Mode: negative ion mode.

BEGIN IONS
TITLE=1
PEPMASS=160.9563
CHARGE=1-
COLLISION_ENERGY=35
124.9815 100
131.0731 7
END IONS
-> Composition C6H3Cl2O-; not identified further. May be an in-source fragment. Confidence 0.90. tR 2887 s.

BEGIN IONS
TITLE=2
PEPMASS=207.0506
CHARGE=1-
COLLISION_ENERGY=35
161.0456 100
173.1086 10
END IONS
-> Composition C7H11O7-; not identified further. Confidence 0.95. tR 470 s.
Assigned peaks: 161.0456 C6H9O5-

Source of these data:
Listed for the study as a whole: Jatropha curcas, blank sample
MS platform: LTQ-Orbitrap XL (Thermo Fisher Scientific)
Sample metadata: tissue: fruit; organism: Jatropha curcas; dev stage: stage 3; isolate: KDRI2022_SE15_JC0003
Project: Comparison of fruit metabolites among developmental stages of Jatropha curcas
